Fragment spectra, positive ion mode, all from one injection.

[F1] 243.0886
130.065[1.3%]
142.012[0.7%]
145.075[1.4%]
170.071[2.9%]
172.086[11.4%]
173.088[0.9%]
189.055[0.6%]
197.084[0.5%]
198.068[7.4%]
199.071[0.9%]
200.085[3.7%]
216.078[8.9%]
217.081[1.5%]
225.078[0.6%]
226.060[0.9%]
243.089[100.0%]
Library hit: lumichrome; C12H10N4O2; [M+H]+; Cc1cc2nc3[nH]c(=O)[nH]c(=O)c3nc2cc1C. Observed at 4.4 min.
Peak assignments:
  130.065 C9H8N+
  145.075 C9H9N2+ (C3H2N2O2 lost)
  170.071 C10H8N3+ (C2H3NO2 lost)
  172.086 C10H10N3+ (C2HNO2 lost)
  197.084 C11H9N4+ (CH2O2 lost)
  216.078 C11H10N3O2+ (HCN lost)
  225.078 C12H9N4O+ (H2O lost)
  243.089 C12H11N4O2+ precursor

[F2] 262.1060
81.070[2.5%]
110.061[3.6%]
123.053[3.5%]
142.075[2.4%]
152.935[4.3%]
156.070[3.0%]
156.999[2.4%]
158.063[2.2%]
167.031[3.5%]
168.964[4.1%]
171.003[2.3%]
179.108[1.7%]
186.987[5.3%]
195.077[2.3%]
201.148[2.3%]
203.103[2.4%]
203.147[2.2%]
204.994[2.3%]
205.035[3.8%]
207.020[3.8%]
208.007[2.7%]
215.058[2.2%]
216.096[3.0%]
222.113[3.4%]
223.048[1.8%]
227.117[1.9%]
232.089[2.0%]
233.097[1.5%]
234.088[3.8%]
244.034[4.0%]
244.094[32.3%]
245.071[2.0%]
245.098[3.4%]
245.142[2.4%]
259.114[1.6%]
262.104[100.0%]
The ion is C12H17NNaO4+. Another ion of the same compound would help confirm this. Observed at 4.8 min.
Peak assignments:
  81.070 C6H9+
  110.061 C6H8NO+
  167.031 C6H8NaO4+ (C6H9N lost)
  179.108 C11H15O2+ (CH2NNaO2 lost)
  203.103 C11H16NaO2+ (CHNO2 lost)
  205.035 C8H8NNaO4+•
  222.113 C12H16NO3+ (HNaO lost)
  234.088 C11H15NaO4+•
  244.094 C12H15NNaO3+ (H2O lost)
  262.104 C12H17NNaO4+ precursor

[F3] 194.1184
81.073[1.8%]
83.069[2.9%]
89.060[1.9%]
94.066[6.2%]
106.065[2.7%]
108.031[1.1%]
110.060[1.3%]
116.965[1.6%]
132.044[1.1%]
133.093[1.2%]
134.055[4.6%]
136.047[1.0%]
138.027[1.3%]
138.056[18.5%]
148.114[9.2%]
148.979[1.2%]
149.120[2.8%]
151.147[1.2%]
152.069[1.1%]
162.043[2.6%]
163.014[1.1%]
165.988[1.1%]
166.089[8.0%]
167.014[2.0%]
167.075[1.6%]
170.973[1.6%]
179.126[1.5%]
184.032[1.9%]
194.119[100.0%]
The ion is C11H16NO2+. Possibly formed in the source. Observed at 4.8 min.
Peak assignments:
  94.066 C6H8N+
  106.065 C7H8N+ (C4H8O2 lost)
  110.060 C6H8NO+ (C5H8O lost)
  132.044 C8H6NO+ (C3H10O lost)
  138.056 C7H8NO2+ (C4H8 lost)
  148.114 C10H14N+ (CH2O2 lost)
  149.120 C10H15N+•
  194.119 C11H16NO2+ precursor

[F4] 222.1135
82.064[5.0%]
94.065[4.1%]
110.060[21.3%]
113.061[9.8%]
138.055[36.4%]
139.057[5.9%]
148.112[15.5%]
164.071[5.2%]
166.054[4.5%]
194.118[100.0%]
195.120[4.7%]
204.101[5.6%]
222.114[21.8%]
The ion is C12H16NO3+. Observed at 4.8 min.
Peak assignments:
  82.064 C5H8N+
  94.065 C6H8N+
  110.060 C6H8NO+
  113.061 C6H9O2+
  138.055 C7H8NO2+ (C5H8O lost)
  148.112 C10H14N+ (C2H2O3 lost)
  164.071 C9H10NO2+ (C3H6O lost)
  194.118 C11H16NO2+ (CO lost)
  204.101 C12H14NO2+ (H2O lost)
  222.114 C12H16NO3+ precursor

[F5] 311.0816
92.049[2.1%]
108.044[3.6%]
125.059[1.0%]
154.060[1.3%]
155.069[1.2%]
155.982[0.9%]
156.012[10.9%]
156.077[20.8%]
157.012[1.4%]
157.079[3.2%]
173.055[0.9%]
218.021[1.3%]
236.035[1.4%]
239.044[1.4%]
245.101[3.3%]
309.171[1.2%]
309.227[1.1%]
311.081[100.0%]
Sulfadimethoxine, COc1cc(NS(=O)(=O)c2ccc(N)cc2)nc(OC)n1 or a close isomer (C12H14N4O4S, [M+H]+). Observed at 4.9 min.
Peak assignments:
  92.049 C6H6N+
  108.044 C6H6NO+
  125.059 C7H9O2+
  156.012 C6H6NO2S+
  156.077 C6H10N3O2+
  173.055 C6H9N2O4+
  311.081 C12H15N4O4S+ precursor
Structure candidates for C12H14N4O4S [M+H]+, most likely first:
  Sulfadimethoxine, COc1cc(NS(=O)(=O)c2ccc(N)cc2)nc(OC)n1 (0.38)
  sulphamoprine, COc1cc(OC)nc(NS(=O)(=O)c2ccc(N)cc2)n1 (0.09)
  Sulfadoxine, COc1ncnc(NS(=O)(=O)c2ccc(N)cc2)c1OC (0.05)
  something else (0.48)

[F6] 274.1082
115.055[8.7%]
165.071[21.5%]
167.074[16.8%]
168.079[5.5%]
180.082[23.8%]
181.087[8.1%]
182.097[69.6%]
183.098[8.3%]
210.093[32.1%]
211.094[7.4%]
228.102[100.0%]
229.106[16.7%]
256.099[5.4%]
Ion C15H16NO4+, likely [M+H]+ of C15H15NO4; structure open. Observed at 5.0 min.
Peak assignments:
  115.055 C9H7+
  165.071 C13H9+
  167.074 C12H9N+•
  180.082 C13H10N+ (C2H6O4 lost)
  182.097 C13H12N+ (C2H4O4 lost)
  210.093 C14H12NO+ (CH2O2 + H2O lost)
  228.102 C14H14NO2+ (CH2O2 lost)
  256.099 C15H14NO3+ (H2O lost)

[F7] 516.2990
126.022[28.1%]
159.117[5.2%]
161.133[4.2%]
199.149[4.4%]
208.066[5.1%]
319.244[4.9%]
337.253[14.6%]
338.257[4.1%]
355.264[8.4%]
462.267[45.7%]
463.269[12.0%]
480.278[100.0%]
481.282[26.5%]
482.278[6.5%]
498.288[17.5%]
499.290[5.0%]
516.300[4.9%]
C26H45NO7S, seen as [M+H]+. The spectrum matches taurohyocholic acid, CC(CCC(=O)NCCS(=O)(=O)O)C1CCC2C3C(O)C(O)C4CC(O)CCC4(C)C3CCC12C (MSI level 2). Alternative with the same formula: Taurocholic acid (CC(CCC(=O)NCCS(=O)(=O)O)C1CCC2C3C(O)CC4CC(O)CCC4(C)C3CC(O)C12C). Observed at 5.0 min.
Peak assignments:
  126.022 C2H8NO3S+
  337.253 C24H33O+
  355.264 C24H35O2+
  462.267 C26H40NO4S+ (3 H2O lost)
  480.278 C26H42NO5S+ (2 H2O lost)
  498.288 C26H44NO6S+ (H2O lost)
  516.300 C26H46NO7S+ precursor

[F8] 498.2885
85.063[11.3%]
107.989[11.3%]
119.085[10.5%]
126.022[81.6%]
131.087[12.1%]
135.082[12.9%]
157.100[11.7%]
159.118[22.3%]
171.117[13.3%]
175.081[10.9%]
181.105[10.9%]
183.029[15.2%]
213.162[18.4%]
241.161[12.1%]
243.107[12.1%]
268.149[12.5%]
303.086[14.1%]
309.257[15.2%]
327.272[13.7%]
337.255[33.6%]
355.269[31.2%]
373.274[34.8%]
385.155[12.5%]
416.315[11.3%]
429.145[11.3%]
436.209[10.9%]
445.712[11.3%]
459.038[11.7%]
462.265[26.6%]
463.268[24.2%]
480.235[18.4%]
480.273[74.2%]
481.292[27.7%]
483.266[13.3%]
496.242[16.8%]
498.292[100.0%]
The ion is C26H44NO6S+. Likely class: Steroids and steroid derivatives. Possibly formed in the source. Observed at 5.0 min.
Peak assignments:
  119.085 C9H11+
  126.022 C2H8NO3S+
  131.087 C10H11+
  135.082 C9H11O+
  159.118 C12H15+
  171.117 C13H15+
  181.105 C11H17S+
  183.029 C8H7O5+
  268.149 C15H24O2S+•
  309.257 C23H33+
  327.272 C20H39OS+
  355.269 C21H39O2S+
  373.274 C24H37O3+
  385.155 C18H27NO6S+•
  416.315 C26H42NO3+ (H2O3S lost)
  462.265 C26H40NO4S+ (2 H2O lost)
  483.266 C25H41NO6S+•
  498.292 C26H44NO6S+ precursor

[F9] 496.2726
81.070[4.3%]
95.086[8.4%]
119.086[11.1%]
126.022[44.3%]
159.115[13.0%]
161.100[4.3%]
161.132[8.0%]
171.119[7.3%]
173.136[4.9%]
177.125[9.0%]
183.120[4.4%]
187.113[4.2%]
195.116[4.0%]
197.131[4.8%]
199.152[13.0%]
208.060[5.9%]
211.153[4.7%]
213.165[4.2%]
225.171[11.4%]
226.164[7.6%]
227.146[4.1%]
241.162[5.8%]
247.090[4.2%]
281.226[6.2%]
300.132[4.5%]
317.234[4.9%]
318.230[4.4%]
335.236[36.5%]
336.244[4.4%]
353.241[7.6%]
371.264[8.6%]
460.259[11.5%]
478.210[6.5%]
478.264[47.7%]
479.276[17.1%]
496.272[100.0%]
The ion is C26H42NO6S+. Likely class: Steroids and steroid derivatives. Observed at 5.2 min.
Peak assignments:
  81.070 C6H9+
  95.086 C7H11+
  119.086 C9H11+
  126.022 C2H8NO3S+
  161.100 C8H17OS+
  161.132 C12H17+
  173.136 C10H21S+
  183.120 C11H19S+
  187.113 C13H15O+
  197.131 C15H17+
  199.152 C12H23S+
  208.060 C10H10NO4+
  211.153 C13H23S+
  213.165 C16H21+
  226.164 C13H24NS+
  227.146 C13H23OS+
  241.162 C14H25OS+
  281.226 C21H29+
  317.234 C17H33O5+
  318.230 C16H32NO5+
  335.236 C24H31O+
  353.241 C20H35NO2S+•
  371.264 C21H39O3S+
  478.264 C26H40NO5S+ (H2O lost)
  496.272 C26H42NO6S+ precursor

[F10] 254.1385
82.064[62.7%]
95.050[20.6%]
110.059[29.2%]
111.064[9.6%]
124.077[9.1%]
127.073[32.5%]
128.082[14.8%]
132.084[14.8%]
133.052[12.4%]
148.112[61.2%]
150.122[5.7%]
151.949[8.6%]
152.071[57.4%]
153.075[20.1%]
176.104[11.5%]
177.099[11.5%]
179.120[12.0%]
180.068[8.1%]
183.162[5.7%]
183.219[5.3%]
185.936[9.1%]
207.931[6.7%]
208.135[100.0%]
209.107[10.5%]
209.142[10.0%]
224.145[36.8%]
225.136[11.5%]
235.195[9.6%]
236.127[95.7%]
Ion C13H20NO4+, likely [M+H]+ of C13H19NO4; structure open. Observed at 5.4 min.
Peak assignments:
  82.064 C5H8N+
  95.050 C6H7O+
  110.059 C6H8NO+
  124.077 C7H10NO+
  133.052 C8H7NO+•
  148.112 C10H14N+
  152.071 C8H10NO2+
  208.135 C12H18NO2+ (CH2O2 lost)
  209.142 C12H19NO2+•
  225.136 C12H19NO3+•
  236.127 C13H18NO3+ (H2O lost)

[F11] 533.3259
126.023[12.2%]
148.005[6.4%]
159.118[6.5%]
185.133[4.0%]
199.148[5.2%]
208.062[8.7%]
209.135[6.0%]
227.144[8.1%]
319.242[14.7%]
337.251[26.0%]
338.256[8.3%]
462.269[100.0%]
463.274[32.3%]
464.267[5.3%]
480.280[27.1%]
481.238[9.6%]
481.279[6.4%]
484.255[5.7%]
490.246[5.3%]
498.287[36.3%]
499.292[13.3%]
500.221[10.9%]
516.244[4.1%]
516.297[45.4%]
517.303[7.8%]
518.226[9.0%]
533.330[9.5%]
Formula C26H45NO7S, ion [M+NH4]+. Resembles Taurocholic acid (CC(CCC(=O)NCCS(=O)(=O)O)C1CCC2C3C(O)CC4CC(O)CCC4(C)C3CC(O)C12C) but not peak for peak; possibly an isomer. Observed at 5.6 min.
Peak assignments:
  126.023 C2H8NO3S+
  159.118 C12H15+
  185.133 C14H17+
  199.148 C15H19+
  208.062 C10H10NO4+
  209.135 C13H21S+
  227.144 C16H19O+
  462.269 C26H40NO4S+ (H9NO3 lost)
  480.280 C26H42NO5S+ (2 H2O + NH3 lost)
  498.287 C26H44NO6S+ (H2O + NH3 lost)
  516.297 C26H46NO7S+ (NH3 lost)
  533.330 C26H49N2O7S+ precursor

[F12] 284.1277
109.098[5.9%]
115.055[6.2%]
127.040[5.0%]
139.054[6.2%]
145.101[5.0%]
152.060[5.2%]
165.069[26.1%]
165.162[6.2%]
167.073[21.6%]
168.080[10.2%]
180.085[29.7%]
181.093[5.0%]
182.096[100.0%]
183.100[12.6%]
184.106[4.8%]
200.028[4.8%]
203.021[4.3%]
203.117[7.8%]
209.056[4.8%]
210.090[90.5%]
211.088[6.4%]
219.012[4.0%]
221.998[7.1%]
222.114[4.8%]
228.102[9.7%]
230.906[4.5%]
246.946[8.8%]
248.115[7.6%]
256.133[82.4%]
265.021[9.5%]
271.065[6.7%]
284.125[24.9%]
Ion C17H18NO3+, likely [M+H]+ of C17H17NO3; structure open. Observed at 5.9 min.
Peak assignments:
  115.055 C9H7+
  127.040 C6H7O3+
  139.054 C11H7+
  145.101 C11H13+
  167.073 C12H9N+•
  168.080 C9H12O3+•
  182.096 C13H12N+
  210.090 C14H12NO+ (C3H6O2 lost)
  228.102 C14H14NO2+ (C3H4O lost)
  256.133 C16H18NO2+ (CO lost)
  284.125 C17H18NO3+ precursor

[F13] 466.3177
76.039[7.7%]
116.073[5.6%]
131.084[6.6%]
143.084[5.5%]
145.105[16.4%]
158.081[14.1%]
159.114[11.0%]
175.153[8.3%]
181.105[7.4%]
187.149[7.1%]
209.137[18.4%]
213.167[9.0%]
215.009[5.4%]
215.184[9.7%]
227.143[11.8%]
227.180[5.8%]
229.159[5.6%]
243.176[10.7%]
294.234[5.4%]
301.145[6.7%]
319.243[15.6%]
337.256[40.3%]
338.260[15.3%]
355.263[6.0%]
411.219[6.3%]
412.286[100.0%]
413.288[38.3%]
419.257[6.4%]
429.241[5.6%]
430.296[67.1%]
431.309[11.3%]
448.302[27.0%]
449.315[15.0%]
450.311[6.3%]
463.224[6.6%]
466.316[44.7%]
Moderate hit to glycocholic acid, CC(CCC(=O)NCC(=O)O)C1CCC2C3C(O)CC4CC(O)CCC4(C)C3CC(O)C12C; C26H43NO6 as [M+H]+. The formula is firmer than the structure. Observed at 6.0 min.
Peak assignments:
  158.081 C7H12NO3+
  187.149 C14H19+
  209.137 C9H21O5+
  227.143 C16H19O+
  227.180 C17H23+
  229.159 C16H21O+
  243.176 C17H23O+
  319.243 C24H31+
  337.256 C24H33O+
  412.286 C26H38NO3+ (3 H2O lost)
  430.296 C26H40NO4+ (2 H2O lost)
  449.315 C26H43NO5+•
  466.316 C26H44NO6+ precursor

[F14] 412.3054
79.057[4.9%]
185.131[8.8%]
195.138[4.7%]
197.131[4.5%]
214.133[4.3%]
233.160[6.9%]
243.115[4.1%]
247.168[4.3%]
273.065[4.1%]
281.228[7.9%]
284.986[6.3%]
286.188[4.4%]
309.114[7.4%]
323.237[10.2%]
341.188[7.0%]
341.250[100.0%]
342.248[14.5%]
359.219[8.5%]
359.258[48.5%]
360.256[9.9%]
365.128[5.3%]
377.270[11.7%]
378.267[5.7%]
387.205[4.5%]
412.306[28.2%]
The ion is C23H42NO5+. Observed at 6.1 min.
Peak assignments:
  195.138 C12H19O2+
  197.131 C15H17+
  281.228 C21H29+
  323.237 C23H31O+ (H11NO4 lost)
  341.250 C23H33O2+ (H9NO3 lost)
  359.258 C23H35O3+ (2 H2O + NH3 lost)
  360.256 C22H34NO3+ (CH8O2 lost)
  377.270 C23H37O4+ (H2O + NH3 lost)
  378.267 C22H36NO4+ (CH6O lost)
  412.306 C23H42NO5+ precursor
Structure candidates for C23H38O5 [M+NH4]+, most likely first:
  Norcholic acid, CC(CC(=O)O)C1CCC2C3C(O)CC4CC(O)CCC4(C)C3CC(O)C12C (0.34)
  CC(CCC(=O)O)C1CCC2C1C(O)CC1C2C(O)CC2CC(O)CCC21C (0.07)
  CC12CCC(O)CC1CC(O)C1C2CC(O)C2(C)C(CCCC(=O)O)CCC12 (0.04)
  something else (0.55)

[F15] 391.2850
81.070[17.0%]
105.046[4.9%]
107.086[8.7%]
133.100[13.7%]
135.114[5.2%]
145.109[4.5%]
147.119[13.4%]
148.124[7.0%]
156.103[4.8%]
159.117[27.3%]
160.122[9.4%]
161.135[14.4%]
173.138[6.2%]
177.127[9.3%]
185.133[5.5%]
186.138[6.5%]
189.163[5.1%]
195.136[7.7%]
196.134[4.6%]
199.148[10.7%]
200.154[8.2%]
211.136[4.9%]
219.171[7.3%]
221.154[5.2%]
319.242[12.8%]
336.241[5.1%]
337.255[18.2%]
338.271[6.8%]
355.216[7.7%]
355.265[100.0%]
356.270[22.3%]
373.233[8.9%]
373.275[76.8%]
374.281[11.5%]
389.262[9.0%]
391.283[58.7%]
The ion is C24H39O4+. Likely class: Steroids and steroid derivatives. Observed at 6.2 min.
Peak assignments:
  81.070 C6H9+
  107.086 C8H11+
  133.100 C10H13+
  159.117 C12H15+
  177.127 C12H17O+
  185.133 C14H17+
  189.163 C14H21+
  199.148 C15H19+
  221.154 C14H21O2+
  319.242 C24H31+ (H8O4 lost)
  337.255 C24H33O+ (3 H2O lost)
  355.265 C24H35O2+ (2 H2O lost)
  373.275 C24H37O3+ (H2O lost)
  391.283 C24H39O4+ precursor

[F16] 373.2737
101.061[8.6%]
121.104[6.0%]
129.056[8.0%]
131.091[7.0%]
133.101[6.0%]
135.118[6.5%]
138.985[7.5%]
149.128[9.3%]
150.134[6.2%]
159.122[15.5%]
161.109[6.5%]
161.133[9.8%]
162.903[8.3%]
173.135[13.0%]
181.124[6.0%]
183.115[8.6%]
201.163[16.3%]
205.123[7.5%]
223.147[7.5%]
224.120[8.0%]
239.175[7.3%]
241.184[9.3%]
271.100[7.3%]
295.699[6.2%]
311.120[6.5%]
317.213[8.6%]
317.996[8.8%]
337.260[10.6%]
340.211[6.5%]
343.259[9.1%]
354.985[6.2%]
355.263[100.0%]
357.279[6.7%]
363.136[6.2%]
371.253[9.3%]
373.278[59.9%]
The ion is C24H37O3+. Likely class: Steroids and steroid derivatives. Observed at 6.2 min.
Peak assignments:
  101.061 C5H9O2+
  129.056 C6H9O3+
  133.101 C10H13+
  135.118 C10H15+
  161.133 C12H17+
  201.163 C15H21+
  205.123 C13H17O2+
  317.213 C20H29O3+ (C4H8 lost)
  355.263 C24H35O2+ (H2O lost)
  373.278 C24H37O3+ precursor

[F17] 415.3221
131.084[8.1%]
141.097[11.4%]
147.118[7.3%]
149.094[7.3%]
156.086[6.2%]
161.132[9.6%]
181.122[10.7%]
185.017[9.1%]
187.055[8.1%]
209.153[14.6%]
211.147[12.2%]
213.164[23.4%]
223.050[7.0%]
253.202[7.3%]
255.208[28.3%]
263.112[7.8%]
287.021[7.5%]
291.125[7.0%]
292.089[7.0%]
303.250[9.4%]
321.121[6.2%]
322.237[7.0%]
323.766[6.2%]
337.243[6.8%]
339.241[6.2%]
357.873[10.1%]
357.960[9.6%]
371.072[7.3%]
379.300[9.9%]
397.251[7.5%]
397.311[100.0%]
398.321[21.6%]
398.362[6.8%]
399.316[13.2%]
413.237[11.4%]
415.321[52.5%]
The ion is C27H43O3+. Observed at 6.8 min.
Peak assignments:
  147.118 C11H15+
  161.132 C12H17+
  181.122 C11H17O2+
  209.153 C13H21O2+
  211.147 C16H19+
  213.164 C16H21+
  379.300 C27H39O+ (2 H2O lost)
  397.311 C27H41O2+ (H2O lost)
  398.321 C27H42O2+•
  415.321 C27H43O3+ precursor

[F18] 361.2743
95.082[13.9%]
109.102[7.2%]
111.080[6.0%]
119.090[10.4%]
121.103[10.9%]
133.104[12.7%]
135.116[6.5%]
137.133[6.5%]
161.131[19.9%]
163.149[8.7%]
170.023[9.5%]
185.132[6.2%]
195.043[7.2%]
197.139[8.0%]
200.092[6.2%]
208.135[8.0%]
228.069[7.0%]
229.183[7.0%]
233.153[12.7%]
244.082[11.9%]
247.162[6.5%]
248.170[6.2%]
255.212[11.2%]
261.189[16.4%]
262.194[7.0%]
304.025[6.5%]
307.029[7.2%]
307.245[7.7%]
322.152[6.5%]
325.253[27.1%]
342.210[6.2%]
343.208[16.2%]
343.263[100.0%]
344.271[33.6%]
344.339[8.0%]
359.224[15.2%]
The ion is C23H37O3+. Observed at 7.1 min.
Peak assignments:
  109.102 C8H13+
  111.080 C7H11O+
  137.133 C10H17+
  163.149 C12H19+
  185.132 C14H17+
  233.153 C15H21O2+
  255.212 C19H27+
  307.245 C23H31+ (3 H2O lost)
  325.253 C23H33O+ (2 H2O lost)
  343.263 C23H35O2+ (H2O lost)
  344.271 C23H36O2+•

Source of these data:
Source: Mus musculus
Acquired on: maXis
This injection: treatment: poly I:C, no Streptococcus; material: liver
Data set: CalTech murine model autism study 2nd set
